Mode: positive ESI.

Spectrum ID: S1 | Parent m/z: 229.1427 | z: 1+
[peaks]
mz=55.0551 | h=10 | annotation=C4H7+
mz=57.0708 | h=15 | annotation=C4H9+
mz=67.0551 | h=8 | annotation=C5H7+
mz=69.0706 | h=14 | annotation=C5H9+
mz=71.0498 | h=10 | annotation=C4H7O+
mz=81.0706 | h=11 | annotation=C6H9+
mz=83.0861 | h=15 | annotation=C6H11+
mz=85.0295 | h=9 | annotation=C4H5O2+
mz=88.0761 | h=24
mz=93.0706 | h=15 | annotation=C7H9+
mz=95.0860 | h=72 | annotation=C7H11+
mz=96.9955 | h=12
mz=97.1016 | h=10 | annotation=C7H13+
mz=99.0816 | h=9 | annotation=C6H11O+
mz=101.0602 | h=7 | annotation=C5H9O2+
mz=107.0858 | h=8 | annotation=C8H11+
mz=109.1013 | h=43 | annotation=C8H13+
mz=113.0601 | h=17 | annotation=C6H9O2+
mz=119.0864 | h=22 | annotation=C9H11+
mz=123.0802 | h=15 | annotation=C8H11O+
mz=125.0965 | h=22 | annotation=C8H13O+
mz=133.1009 | h=11 | annotation=C10H13+
mz=135.0802 | h=11 | annotation=C9H11O+
mz=137.0958 | h=37 | annotation=C9H13O+
mz=147.1159 | h=8
mz=151.1118 | h=17 | annotation=C10H15O+
mz=155.1077 | h=100 | annotation=C9H15O2+
mz=156.1111 | h=8
mz=165.1268 | h=20
mz=169.0847 | h=10
mz=177.1287 | h=8
mz=189.1118 | h=9 | annotation=C9H17O4+
mz=193.1236 | h=16 | annotation=C12H17O2+
mz=212.1644 | h=15
mz=229.1441 | h=50 | annotation=C12H21O4+ (precursor)
$$$$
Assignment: Ion C12H21O4+, likely [M+H]+ of C12H20O4; structure open. Retention 10.5 min. Energy setting: 30.

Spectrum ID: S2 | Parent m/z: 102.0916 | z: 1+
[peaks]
mz=57.0709 | h=7 | annotation=C4H9+
mz=58.0659 | h=37 | annotation=C3H8N+
mz=71.0498 | h=7 | annotation=C4H7O+
mz=72.0817 | h=18 | annotation=C4H10N+
mz=74.0970 | h=100 | annotation=C4H12N+
mz=85.0295 | h=6
mz=87.0688 | h=5
$$$$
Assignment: Ion formula C5H12NO+; adduct and structure open. Retention 10.7 min. Energy setting: 30.

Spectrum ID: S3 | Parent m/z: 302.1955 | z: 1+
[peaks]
mz=57.0708 | h=41 | annotation=C4H9+
mz=58.0660 | h=100
mz=60.9831 | h=11
mz=72.0480 | h=13
mz=95.0862 | h=18 | annotation=C7H11+
mz=97.0654 | h=64 | annotation=C6H9O+
mz=99.0443 | h=89 | annotation=C5H7O2+
mz=101.0602 | h=49 | annotation=C5H9O2+
mz=107.0858 | h=16 | annotation=C8H11+
mz=109.0656 | h=20 | annotation=C7H9O+
mz=112.9371 | h=12
mz=113.0601 | h=30 | annotation=C6H9O2+
mz=115.0763 | h=26 | annotation=C6H11O2+
mz=121.1022 | h=13 | annotation=C9H13+
mz=123.0802 | h=34 | annotation=C8H11O+
mz=125.0965 | h=15 | annotation=C8H13O+
mz=127.0757 | h=34 | annotation=C7H11O2+
mz=140.1441 | h=80
mz=157.0869 | h=32 | annotation=C8H13O3+
mz=167.1066 | h=12 | annotation=C10H15O2+
mz=197.1540 | h=24 | annotation=C12H21O2+
mz=206.8894 | h=13
mz=207.1380 | h=12 | annotation=C13H19O2+
mz=209.1171 | h=16 | annotation=C12H17O3+
mz=221.1545 | h=26 | annotation=C14H21O2+
mz=222.9717 | h=13
mz=227.1277 | h=13 | annotation=C12H19O4+
mz=239.1630 | h=17
mz=249.1472 | h=23
mz=267.8477 | h=13
mz=293.3265 | h=12
$$$$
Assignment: Ion formula C15H28NO5+; adduct and structure open. Retention 10.6 min. Energy setting: 30.

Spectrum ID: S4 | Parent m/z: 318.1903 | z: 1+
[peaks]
mz=57.0708 | h=39 | annotation=C4H9+
mz=58.0659 | h=100
mz=59.0501 | h=21 | annotation=C3H7O+
mz=72.9154 | h=10
mz=83.0861 | h=26 | annotation=C6H11+
mz=88.0762 | h=15
mz=95.0862 | h=16 | annotation=C7H11+
mz=97.0652 | h=50 | annotation=C6H9O+
mz=99.0442 | h=27 | annotation=C5H7O2+
mz=101.0602 | h=21 | annotation=C5H9O2+
mz=108.0796 | h=10
mz=109.0656 | h=12 | annotation=C7H9O+
mz=113.0601 | h=31 | annotation=C6H9O2+
mz=115.0763 | h=19 | annotation=C6H11O2+
mz=121.1009 | h=11 | annotation=C9H13+
mz=123.0802 | h=13 | annotation=C8H11O+
mz=125.0607 | h=10 | annotation=C7H9O2+
mz=137.0963 | h=19 | annotation=C9H13O+
mz=140.1439 | h=85
mz=155.1076 | h=15 | annotation=C9H15O2+
mz=157.0869 | h=16 | annotation=C8H13O3+
mz=169.0868 | h=23 | annotation=C9H13O3+
mz=177.1287 | h=12 | annotation=C12H17O+
mz=189.1291 | h=12
$$$$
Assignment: Ion formula C15H28NO6+; adduct and structure open. Retention 10.5 min. Energy setting: 30.

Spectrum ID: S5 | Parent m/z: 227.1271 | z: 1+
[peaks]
mz=57.0708 | h=18 | annotation=C4H9+
mz=61.0405 | h=12
mz=69.0706 | h=9 | annotation=C5H9+
mz=71.0998 | h=17
mz=81.0706 | h=22 | annotation=C6H9+
mz=83.0861 | h=11 | annotation=C6H11+
mz=85.0652 | h=9 | annotation=C5H9O+
mz=90.9768 | h=19
mz=93.0706 | h=13 | annotation=C7H9+
mz=95.0862 | h=47 | annotation=C7H11+
mz=97.0653 | h=12 | annotation=C6H9O+
mz=100.0759 | h=9
mz=107.0858 | h=23 | annotation=C8H11+
mz=109.0652 | h=39 | annotation=C7H9O+
mz=111.0442 | h=12 | annotation=C6H7O2+
mz=113.0715 | h=16
mz=121.1021 | h=42 | annotation=C9H13+
mz=123.0802 | h=83 | annotation=C8H11O+
mz=135.0816 | h=23 | annotation=C9H11O+
mz=137.1326 | h=100 | annotation=C10H17+
mz=138.1359 | h=9
mz=139.1127 | h=13 | annotation=C9H15O+
mz=145.1009 | h=10 | annotation=C11H13+
mz=149.0967 | h=47 | annotation=C10H13O+
mz=154.1593 | h=13
mz=163.1127 | h=27 | annotation=C11H15O+
mz=167.1066 | h=23 | annotation=C10H15O2+
mz=169.0868 | h=59 | annotation=C9H13O3+
mz=173.0961 | h=11 | annotation=C12H13O+
mz=177.0907 | h=9 | annotation=C11H13O2+
mz=181.1211 | h=15
mz=184.1005 | h=16
mz=191.1081 | h=23 | annotation=C12H15O2+
mz=195.1012 | h=12 | annotation=C11H15O3+
mz=197.1645 | h=61
mz=209.1171 | h=12 | annotation=C12H17O3+
$$$$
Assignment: Ion formula C12H19O4+; adduct and structure open. Retention 10.6 min. Energy setting: 30.

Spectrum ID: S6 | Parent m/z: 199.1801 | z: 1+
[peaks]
mz=55.0551 | h=4
mz=57.0704 | h=4 | annotation=C4H9+
mz=61.0405 | h=4
mz=66.9906 | h=2
mz=69.0706 | h=13 | annotation=C5H9+
mz=71.0498 | h=5 | annotation=C4H7O+
mz=72.0451 | h=8 | annotation=C3H6NO+
mz=73.0402 | h=37 | annotation=C2H5N2O+
mz=74.0971 | h=100 | annotation=C4H12N+
mz=81.0706 | h=6 | annotation=C6H9+
mz=83.0863 | h=14 | annotation=C6H11+
mz=84.9604 | h=2
mz=85.0659 | h=2
mz=93.0706 | h=5 | annotation=C7H9+
mz=95.0862 | h=7 | annotation=C7H11+
mz=97.0653 | h=4
mz=99.0807 | h=2
mz=100.0760 | h=31 | annotation=C5H10NO+
mz=106.9640 | h=4
mz=107.0858 | h=5 | annotation=C8H11+
mz=109.1013 | h=3
mz=111.0809 | h=5 | annotation=C7H11O+
mz=117.1024 | h=2
mz=121.1009 | h=5 | annotation=C9H13+
mz=123.0802 | h=4
mz=125.0965 | h=4
mz=135.1174 | h=4
mz=137.0963 | h=3
mz=139.0753 | h=5
mz=153.0542 | h=3
mz=156.1740 | h=5
mz=163.1483 | h=3
mz=180.1747 | h=2
mz=181.1581 | h=2
mz=182.1544 | h=4
mz=199.1807 | h=87 | annotation=C11H23N2O+ (precursor)
$$$$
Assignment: Ion C11H23N2O+, likely [M+H]+ of C11H22N2O; structure open. Retention 10.6 min. Energy setting: 30.
Structure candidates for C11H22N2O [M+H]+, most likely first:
3-cyclohexyl-1,1-diethylurea, CCN(CC)C(=O)NC1CCCCC1 0.10
none of these 0.90

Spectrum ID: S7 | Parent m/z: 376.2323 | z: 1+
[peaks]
mz=57.0704 | h=28 | annotation=C4H9+
mz=58.0659 | h=70
mz=88.0762 | h=51
mz=95.0862 | h=43 | annotation=C7H11+
mz=97.0653 | h=94 | annotation=C6H9O+
mz=99.0442 | h=100 | annotation=C5H7O2+
mz=101.0602 | h=33 | annotation=C5H9O2+
mz=109.0656 | h=23 | annotation=C7H9O+
mz=113.0601 | h=43 | annotation=C6H9O2+
mz=115.0763 | h=51 | annotation=C6H11O2+
mz=123.0802 | h=56 | annotation=C8H11O+
mz=127.0757 | h=27 | annotation=C7H11O2+
mz=137.0963 | h=29 | annotation=C9H13O+
mz=140.1439 | h=57
mz=141.0912 | h=23 | annotation=C8H13O2+
mz=157.0869 | h=35 | annotation=C8H13O3+
mz=169.0868 | h=67 | annotation=C9H13O3+
mz=171.0642 | h=23
$$$$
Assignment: Ion formula C18H34NO7+; adduct and structure open. Retention 10.6 min. Energy setting: 30.

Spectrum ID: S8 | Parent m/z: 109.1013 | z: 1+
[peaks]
mz=55.0551 | h=4
mz=65.0394 | h=3
mz=67.0551 | h=98 | annotation=C5H7+
mz=69.0706 | h=3
mz=69.9062 | h=16
mz=79.0549 | h=7 | annotation=C6H7+
mz=80.0502 | h=3
mz=81.0707 | h=38 | annotation=C6H9+
mz=107.0858 | h=3
mz=109.1013 | h=100 | annotation=C8H13+ (precursor)
$$$$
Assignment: Ion formula C8H13+; adduct and structure open. Retention 10.5 min. Energy setting: 30.

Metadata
Species: Homo sapiens
Instrument: Agilent 6545 QTOF
Preparation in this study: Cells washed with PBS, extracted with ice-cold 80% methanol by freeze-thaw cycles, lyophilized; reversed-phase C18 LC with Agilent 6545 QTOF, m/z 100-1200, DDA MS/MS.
Material: breast cancer cells
Extract: 80% methanol
Genotype: KDM2B knockdown (shKDM2B)
Strain: MDA-MB-231
Sample: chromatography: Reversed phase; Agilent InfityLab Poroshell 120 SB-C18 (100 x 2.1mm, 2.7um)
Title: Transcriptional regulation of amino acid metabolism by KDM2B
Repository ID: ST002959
